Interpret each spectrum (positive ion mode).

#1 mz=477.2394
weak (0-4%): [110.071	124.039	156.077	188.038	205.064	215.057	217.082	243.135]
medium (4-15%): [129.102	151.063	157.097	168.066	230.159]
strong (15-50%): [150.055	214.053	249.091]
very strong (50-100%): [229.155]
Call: Composition C20H37N4O7S+; not identified further. Estimated probability 0.95. Elutes at 1.6 min.
Peak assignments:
- 229.155 C11H21N2O3+
- 214.053 C9H12NO3S+
- 168.066 C8H10NO3+
- 157.097 C7H13N2O2+
- 151.063 C8H9NO2+•
- 150.055 C8H8NO2+

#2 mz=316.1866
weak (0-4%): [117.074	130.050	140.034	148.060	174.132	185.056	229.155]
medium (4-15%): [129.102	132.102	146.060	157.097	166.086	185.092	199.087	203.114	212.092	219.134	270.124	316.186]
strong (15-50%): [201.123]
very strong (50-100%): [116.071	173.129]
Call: Composition C14H26N3O5+; not identified further. Estimated probability 1.00. Elutes at 1.5 min.
Peak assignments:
- 316.186 C14H26N3O5+ precursor
- 219.134 C9H19N2O4+
- 212.092 C10H14NO4+
- 201.123 C9H17N2O3+
- 199.087 C12H11N2O+
- 185.092 C8H13N2O3+
- 173.129 C8H17N2O2+
- 166.086 C9H12NO2+
- 157.097 C7H13N2O2+
- 146.060 C9H8NO+
- 132.102 C6H14NO2+
- 116.071 C5H10NO2+

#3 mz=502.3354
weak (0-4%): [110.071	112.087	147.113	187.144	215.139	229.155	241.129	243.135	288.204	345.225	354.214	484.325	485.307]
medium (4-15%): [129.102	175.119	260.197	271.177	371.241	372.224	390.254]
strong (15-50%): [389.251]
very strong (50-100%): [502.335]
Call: Ion C22H44N7O6+, likely [M+H]+ of C22H43N7O6; structure open. Estimated probability 0.99. Elutes at 1.4 min.
Peak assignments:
- 502.335 C22H44N7O6+ precursor
- 485.307 C22H41N6O6+
- 389.251 C16H33N6O5+
- 372.224 C16H30N5O5+
- 371.241 C16H31N6O4+
- 354.214 C16H28N5O4+
- 271.177 C12H23N4O3+
- 260.197 C12H26N3O3+
- 241.129 C10H17N4O3+
- 215.139 C10H19N2O3+
- 187.144 C9H19N2O2+
- 175.119 C6H15N4O2+
- 112.087 C5H10N3+

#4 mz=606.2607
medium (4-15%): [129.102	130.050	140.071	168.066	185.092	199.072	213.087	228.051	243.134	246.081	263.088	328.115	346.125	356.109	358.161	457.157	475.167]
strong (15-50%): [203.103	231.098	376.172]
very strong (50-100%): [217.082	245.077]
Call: Ion C24H40N5O13+, likely [M+H]+ of C24H39N5O13; structure open. Estimated probability 0.96. Elutes at 1.5 min.
Peak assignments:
- 475.167 C18H27N4O11+
- 457.157 C18H25N4O10+
- 376.172 C15H26N3O8+
- 358.161 C15H24N3O7+
- 356.109 C14H18N3O8+
- 346.125 C13H20N3O8+
- 328.115 C13H18N3O7+
- 263.088 C9H15N2O7+
- 245.077 C9H13N2O6+
- 243.134 C11H19N2O4+
- 231.098 C9H15N2O5+
- 228.051 C9H10NO6+
- 217.082 C8H13N2O5+
- 213.087 C9H13N2O4+
- 203.103 C8H15N2O4+
- 199.072 C8H11N2O4+
- 185.092 C8H13N2O3+
- 168.066 C8H10NO3+
- 140.071 C7H10NO2+
- 130.050 C5H8NO3+

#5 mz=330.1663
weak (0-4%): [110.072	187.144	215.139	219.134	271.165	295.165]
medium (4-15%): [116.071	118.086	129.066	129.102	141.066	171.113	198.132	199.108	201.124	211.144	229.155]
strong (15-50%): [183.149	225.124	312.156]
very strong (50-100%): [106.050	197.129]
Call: Ion C14H24N3O6+, likely [M+H]+ of C14H23N3O6; structure open. Estimated probability 0.88. Elutes at 1.4 min.
Peak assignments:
- 312.156 C14H22N3O5+
- 229.155 C11H21N2O3+
- 225.124 C11H17N2O3+
- 211.144 C11H19N2O2+
- 201.124 C9H17N2O3+
- 199.108 C9H15N2O3+
- 197.129 C10H17N2O2+
- 183.149 C10H19N2O+
- 171.113 C8H15N2O2+
- 141.066 C6H9N2O2+
- 129.066 C5H9N2O2+
- 118.086 C5H12NO2+
- 116.071 C5H10NO2+
- 106.050 C3H8NO3+

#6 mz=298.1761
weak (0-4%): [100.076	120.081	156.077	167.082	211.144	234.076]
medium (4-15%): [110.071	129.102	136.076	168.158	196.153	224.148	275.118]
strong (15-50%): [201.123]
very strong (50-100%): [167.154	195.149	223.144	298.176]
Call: Best ion formula, uncertain: C14H24N3O4+. Estimated probability 0.52. Elutes at 1.5 min.
Peak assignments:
- 298.176 C14H24N3O4+ precursor
- 223.144 C12H19N2O2+
- 201.123 C9H17N2O3+
- 195.149 C11H19N2O+
- 167.154 C10H19N2+
- 136.076 C8H10NO+
- 110.071 C5H8N3+

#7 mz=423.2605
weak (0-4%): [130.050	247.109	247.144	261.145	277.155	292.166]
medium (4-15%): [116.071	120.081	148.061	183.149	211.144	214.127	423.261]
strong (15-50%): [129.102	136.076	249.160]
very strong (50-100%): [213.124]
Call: Ion C21H35N4O5+, likely [M+H]+ of C21H34N4O5; structure open. Class: Polypeptides. Estimated probability 0.99. Elutes at 1.4 min.
Peak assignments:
- 423.261 C21H35N4O5+ precursor
- 249.160 C14H21N2O2+
- 213.124 C10H17N2O3+
- 211.144 C11H19N2O2+
- 183.149 C10H19N2O+
- 148.061 C5H10NO4+
- 136.076 C8H10NO+
- 116.071 C5H10NO2+
Candidates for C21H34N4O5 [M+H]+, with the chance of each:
- CCC(C)C(NC(=O)C1CCCN1)C(=O)N1CCCC1C(=O)N1CCCC1C(=O)O (in silico) 0.07
- CC(C)CC(NC(=O)C1CCCN1)C(=O)N1CCCC1C(=O)N1CCCC1C(=O)O (in silico) 0.05
- none of these 0.88

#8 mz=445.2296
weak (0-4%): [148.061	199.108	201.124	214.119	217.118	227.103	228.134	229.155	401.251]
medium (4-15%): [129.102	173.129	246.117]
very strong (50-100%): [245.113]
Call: Ion C19H33N4O8+, likely [M+H]+ of C19H32N4O8; structure open. Class: Polypeptides. Estimated probability 0.97. Elutes at 1.5 min.
Peak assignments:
- 245.113 C10H17N2O5+
- 173.129 C8H17N2O2+

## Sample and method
Organism or sample type: Pseudomonas sp. NP10-3
Instrument: Q Exactive
This injection: method: C18 reverse phase, positive mode, Q Exactive; material: culture supernatant; extract: methanol-water (1:1); medium: R2A; strain: Pseudomonas sp. NP10-3
Data set: Populus trees 153 microbial isolates
